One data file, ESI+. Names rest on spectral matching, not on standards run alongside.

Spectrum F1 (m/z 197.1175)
strong (>30%): 119.0859 [C9H11+ (C2H6O3 lost)] 147.0805 [C10H11O+ (CH6O2 lost)] 183.1021 [C10H15O3+ (CH2 lost)] 197.1176 [precursor]
medium (5-30%): 81.0707 [C6H9+] 95.0864 [C7H11+] 109.0290 [C6H5O2+ (C5H12O lost)] 109.1019 [C8H13+ (C3H4O3 lost)] 127.0398 [C6H7O3+ (C5H10 lost)] 137.0965 [C9H13O+ (C2H4O2 lost)] 141.0550 [C7H9O3+ (C4H8 lost)] 165.0914 [C10H13O2+ (CH4O lost)]
weak (<5%): 97.0656 [C6H9O+] 121.1013 [C9H13+ (C2H4O3 lost)]
Call: Composition C11H17O3+; not identified further. Estimated probability 0.99. Retention 10.0 min.

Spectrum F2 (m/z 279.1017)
strong (>30%): 167.0858 [C13H11+] 195.0808 [C14H11O+ (C4H4O2 lost)] 223.0757 [C15H11O2+ (C3H4O lost)] 251.0705 [C16H11O3+ (C2H4 lost)]
medium (5-30%): 178.0779 179.0858 [C14H11+] 205.0629 233.0600 [C16H9O2+ (C2H6O lost)]
weak (<5%): 177.0700
Call: Composition C18H15O3+; not identified further. Estimated probability 1.00. Retention 10.2 min.

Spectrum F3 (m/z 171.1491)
strong (>30%): 89.0716 [C3H9N2O+ (C6H10 lost)] 171.1492 [precursor]
medium (5-30%): 83.0863 [C6H11+ (C3H8N2O lost)]
weak (<5%): 129.1469
Call: Likely formula C9H18N2O ([M+H]+, ion C9H19N2O+). Estimated probability 0.94. Retention 13.0 min.
Possible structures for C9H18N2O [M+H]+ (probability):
- 3-Cyclohexyl-1,1-dimethylurea, CN(C)C(=O)NC1CCCCC1 0.10
- not listed 0.90

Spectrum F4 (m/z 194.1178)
strong (>30%): 135.0443 [C8H7O2+ (C3H9N lost)] 194.1179 [precursor]
medium (5-30%): 166.0865 [C9H12NO2+ (C2H4 lost)] 179.0943 [C10H13NO2+•]
weak (<5%): 107.0496 [C7H7O+ (C4H9NO lost)] 151.0627
Call: Composition C11H16NO2+; not identified further. Estimated probability 1.00. Retention 9.7 min.
Possible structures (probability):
- Ethyl 4-(dimethylamino)benzoate, CCOC(=O)c1ccc(N(C)C)cc1 as [M+H]+ 0.24
- 2-ethoxy-4-[1-hydroxy-2-(methylamino)ethyl]phenol, CCOc1cc(C(O)CNC)ccc1O as [M+H-H2O]+ 0.07
- not listed 0.69

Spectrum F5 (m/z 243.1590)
strong (>30%): 81.0706 [C6H9+] 123.1171 [C9H15+]
medium (5-30%): 95.0859 [C7H11+] 113.0601 [C6H9O2+] 165.0548
weak (<5%): 79.0550
Call: Likely formula C13H22O4 ([M+H]+, ion C13H23O4+). Estimated probability 0.93. Retention 9.4 min.

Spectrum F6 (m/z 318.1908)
strong (>30%): 113.0601 [C6H9O2+] 127.0756 [C7H11O2+] 149.0962 [C10H13O+] 177.0911 181.1225 [C11H17O2+] 209.1174 [C12H17O3+] 237.1124 [C13H17O4+ (C2H11NO2 lost)] 241.1435 [C13H21O4+ (C2H7NO2 lost)] 269.1385 [C14H21O5+ (CH7NO lost)]
medium (5-30%): 107.0860 [C8H11+] 121.1015 [C9H13+] 135.0805 [C9H11O+] 163.0753 [C10H11O2+] 163.1482 [C12H19+] 191.1069 [C12H15O2+] 195.1011
weak (<5%): 167.1071 181.1584 301.1650
Call: Likely formula C15H24O6 ([M+NH4]+, ion C15H28NO6+). Estimated probability 0.99. Retention 9.4 min.

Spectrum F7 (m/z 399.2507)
strong (>30%): 101.0967 [C6H13O+] 199.0733 [C6H16O5P+] 299.1622 [C12H28O6P+]
medium (5-30%): 83.0863 [C6H11+] 98.9847 [H4O4P+] 142.9393 143.0106 [C2H8O5P+] 357.1483 358.1502 381.3142 399.2538 [precursor]
weak (<5%): 125.0002 [C2H6O4P+] 142.1230 250.0422
Call: Tentative: Tri(butoxyethyl)phosphate (C18H39O7P, [M+H]+), CCCCOCCOP(=O)(OCCOCCCC)OCCOCCCC, or a close isomer. Class: Organic acids and derivatives / Organic phosphoric acids and derivatives. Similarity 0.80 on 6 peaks. Retention 10.5 min.

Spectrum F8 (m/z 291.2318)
strong (>30%): 255.2109 [C19H27+ (2 H2O lost)] 273.2213 [C19H29O+ (H2O lost)] 291.2295 [precursor]
medium (5-30%): 81.0707 [C6H9+] 85.0654 93.0704 [C7H9+] 95.0860 [C7H11+] 107.0862 [C8H11+] 109.1015 [C8H13+] 119.0861 [C9H11+] 121.1013 [C9H13+] 123.1172 133.1010 [C10H13+] 135.0809 135.1171 [C10H15+] 145.1014 [C11H13+] 147.1171 [C11H15+] 149.0236 149.1326 [C11H17+] 159.1176 [C12H15+] 161.1328 [C12H17+] 171.1173 173.1330 [C13H17+] 175.1486 [C13H19+] 187.1483 [C14H19+] 199.1485 215.1792 [C16H23+ (C3H8O2 lost)] 231.2113
Call: C19H30O2, [M+H]+: Androsterone or an isomer (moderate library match). CC12CCC3C(CCC4CC(O)CCC43C)C1CCC2=O Alternative with the same formula: Dihydrotestosterone (CC12CCC3C(CCC4CC(=O)CCC43C)C1CCC2O). Class: Lipids and lipid-like molecules / Steroids and steroid derivatives. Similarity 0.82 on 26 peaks. Retention 10.6 min.

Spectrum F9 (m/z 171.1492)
strong (>30%): 89.0715 [C3H9N2O+ (C6H10 lost)] 171.1492 [precursor]
medium (5-30%): 83.0862 [C6H11+ (C3H8N2O lost)] 88.9532
weak (<5%): 106.9635 124.9740
Call: Likely formula C9H18N2O ([M+H]+, ion C9H19N2O+). Estimated probability 0.92. Retention 9.6 min.
Possible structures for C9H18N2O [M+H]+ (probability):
- 2-amino-N-cyclohexylpropanamide, CC(N)C(=O)NC1CCCCC1 0.06
- 2-(methylamino)-N-(1-methylcyclopentyl)acetamide, CNCC(=O)NC1(C)CCCC1 0.04
- 1-Cyclohexyl-3-ethylurea, CCNC(=O)NC1CCCCC1 0.04
- not listed 0.86

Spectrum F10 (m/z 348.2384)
strong (>30%): 81.0706 [C6H9+] 95.0862 [C7H11+] 109.1016 [C8H13+] 151.1484 [C11H19+]
medium (5-30%): 211.1692 [C13H23O2+] 271.1906 [C15H27O4+ (C2H7NO2 lost)]
Call: Composition C17H34NO6+; not identified further. Estimated probability 1.00. Retention 10.1 min.

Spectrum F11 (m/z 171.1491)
strong (>30%): 89.0715 [C3H9N2O+ (C6H10 lost)] 171.1492 [precursor]
medium (5-30%): 83.0861 [C6H11+ (C3H8N2O lost)]
weak (<5%): 129.1469
Call: Likely formula C9H18N2O ([M+H]+, ion C9H19N2O+). Estimated probability 0.95. Retention 12.9 min.
Possible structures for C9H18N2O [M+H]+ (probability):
- 1-Cyclohexyl-3-ethylurea, CCNC(=O)NC1CCCCC1 0.29
- 3-Cyclohexyl-1,1-dimethylurea, CN(C)C(=O)NC1CCCCC1 0.05
- not listed 0.66

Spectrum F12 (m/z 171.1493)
strong (>30%): 89.0716 [C3H9N2O+ (C6H10 lost)] 171.1493 [precursor]
medium (5-30%): 83.0862 [C6H11+ (C3H8N2O lost)] 88.9535
weak (<5%): 111.0808 [C7H11O+ (C2H8N2 lost)] 125.0965
Call: Likely formula C9H18N2O ([M+H]+, ion C9H19N2O+). Estimated probability 0.92. Retention 9.9 min.
Possible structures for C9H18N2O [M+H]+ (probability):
- 2-amino-N-cyclohexylpropanamide, CC(N)C(=O)NC1CCCCC1 0.06
- 2-(methylamino)-N-(1-methylcyclopentyl)acetamide, CNCC(=O)NC1(C)CCCC1 0.04
- 1-Cyclohexyl-3-ethylurea, CCNC(=O)NC1CCCCC1 0.04
- not listed 0.86

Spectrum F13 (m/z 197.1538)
strong (>30%): 197.1538 [precursor]
medium (5-30%): 95.0497 [C6H7O+] 95.0860 [C7H11+] 99.0447 [C5H7O2+ (C7H14 lost)] 109.0651 [C7H9O+ (C5H12O lost)] 123.0807 [C8H11O+ (C4H10O lost)] 127.0755 [C7H11O2+ (C5H10 lost)]
weak (<5%): 81.0706 [C6H9+] 83.0499 [C5H7O+] 83.0864 [C6H11+] 85.0290 [C4H5O2+] 85.0655 [C5H9O+] 91.0550 [C7H7+] 93.0702 [C7H9+] 97.1016 [C7H13+] 104.0499 109.1018 [C8H13+ (C4H8O2 lost)] 123.1170 [C9H15+ (C3H6O2 lost)] 137.0957 [C9H13O+ (C3H8O lost)] 138.0660 141.0910 [C8H13O2+ (C4H8 lost)] 151.1482 [C11H19+ (CH2O2 lost)] 155.0856 170.1903 179.1431 [C12H19O+ (H2O lost)] 180.0808
Call: Composition C12H21O2+; not identified further. Estimated probability 1.00. Retention 9.6 min.

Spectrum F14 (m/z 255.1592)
strong (>30%): 107.0860 [C8H11+] 153.0912 [C9H13O2+] 163.0756 181.0862 [C10H13O3+ (C4H10O lost)]
medium (5-30%): 109.1016 [C8H13+] 111.0445 [C6H7O2+] 125.0964 [C8H13O+] 135.0807 [C9H11O+] 209.1539 [C13H21O2+ (CH2O2 lost)]
weak (<5%): 79.0550 117.0702 [C9H9+] 237.1485 [C14H21O3+ (H2O lost)]
Call: Composition C14H23O4+; not identified further. Estimated probability 1.00. Retention 9.8 min.

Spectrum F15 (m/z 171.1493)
strong (>30%): 89.0716 [C3H9N2O+ (C6H10 lost)] 171.1494 [precursor]
medium (5-30%): 83.0863 [C6H11+ (C3H8N2O lost)] 88.9533
weak (<5%): 106.9634 111.0807 124.9741
Call: Likely formula C9H18N2O ([M+H]+, ion C9H19N2O+). Estimated probability 0.92. Retention 9.7 min.
Possible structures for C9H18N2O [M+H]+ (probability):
- 2-amino-N-cyclohexylpropanamide, CC(N)C(=O)NC1CCCCC1 0.06
- 2-(methylamino)-N-(1-methylcyclopentyl)acetamide, CNCC(=O)NC1(C)CCCC1 0.04
- 1-Cyclohexyl-3-ethylurea, CCNC(=O)NC1CCCCC1 0.04
- not listed 0.86

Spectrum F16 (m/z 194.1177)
strong (>30%): 135.0443 [C8H7O2+ (C3H9N lost)] 194.1178 [precursor]
medium (5-30%): 166.0865 [C9H12NO2+ (C2H4 lost)] 179.0943 [C10H13NO2+•]
weak (<5%): 107.0496 [C7H7O+ (C4H9NO lost)] 134.0605 151.0630 [C8H9NO2+•]
Call: Composition C11H16NO2+; not identified further. Estimated probability 1.00. Retention 9.6 min.
Possible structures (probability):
- Ethyl 4-(dimethylamino)benzoate, CCOC(=O)c1ccc(N(C)C)cc1 as [M+H]+ 0.24
- 2-ethoxy-4-[1-hydroxy-2-(methylamino)ethyl]phenol, CCOc1cc(C(O)CNC)ccc1O as [M+H-H2O]+ 0.07
- not listed 0.69

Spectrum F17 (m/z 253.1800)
strong (>30%): 197.1175 [C11H17O3+ (C4H8 lost)] 239.1645 [C14H23O3+ (CH2 lost)]
medium (5-30%): 83.0863 [C6H11+] 119.0861 [C9H11+] 147.0808 165.0912 [C10H13O2+ (C5H12O lost)] 183.1024 [C10H15O3+ (C5H10 lost)] 221.1543 [C14H21O2+ (CH4O lost)] 253.1800 [precursor]
weak (<5%): 81.0707 109.0290 [C6H5O2+] 109.1018 [C8H13+] 111.0810
Call: Composition C15H25O3+; not identified further. Estimated probability 1.00. Retention 10.0 min.

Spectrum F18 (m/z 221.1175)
strong (>30%): 137.0598 [C8H9O2+ (C5H8O lost)] 165.0912 [C10H13O2+ (C3H4O lost)] 221.1170 [precursor]
medium (5-30%): 91.0549 [C7H7+] 95.0863 [C7H11+] 105.0704 [C8H9+] 119.0858 [C9H11+] 125.0605 [C7H9O2+ (C6H8O lost)] 133.1014 [C10H13+ (C3H4O3 lost)] 137.0966 [C9H13O+ (C4H4O2 lost)] 147.0809 [C10H11O+ (C3H6O2 lost)] 151.0756 [C9H11O2+ (C4H6O lost)] 158.8376 165.0544 [C9H9O3+ (C4H8 lost)] 179.0850 180.0895 193.1231 [C12H17O2+ (CO lost)]
Call: Composition C13H17O3+; not identified further. Estimated probability 1.00. Retention 10.2 min.

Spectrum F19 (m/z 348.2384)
strong (>30%): 95.0862 [C7H11+] 109.1017 [C8H13+] 151.1484 [C11H19+]
medium (5-30%): 81.0706 [C6H9+] 211.1695 [C13H23O2+] 271.1906 [C15H27O4+ (C2H7NO2 lost)]
Call: Composition C17H34NO6+; not identified further. Estimated probability 1.00. Retention 10.3 min.

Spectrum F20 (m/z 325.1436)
strong (>30%): 167.0855 [C13H11+] 179.0857 [C14H11+] 195.0808 [C14H11O+] 223.0757 [C15H11O2+] 233.0600 251.0709 [C16H11O3+ (C4H10O lost)] 251.1072 [C17H15O2+ (C3H6O2 lost)]
medium (5-30%): 178.0776 205.0649 [C15H9O+] 207.1168 [C16H15+] 209.1176 [C12H17O3+] 237.1130 [C13H17O4+ (C7H4 lost)] 279.1026 [C18H15O3+ (C2H6O lost)]
weak (<5%): 105.0340 129.0702 165.0705 194.0729
Call: Composition C20H21O4+; not identified further. Estimated probability 0.99. Retention 10.3 min.

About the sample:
Source given for the study: environmental samples
Mass spectrometer: Q Exactive
This injection: setting: surface seawater, pier; material: seawater dissolved organic matter; method: acidic mobile phase
Project: 2D-DOM I
Repository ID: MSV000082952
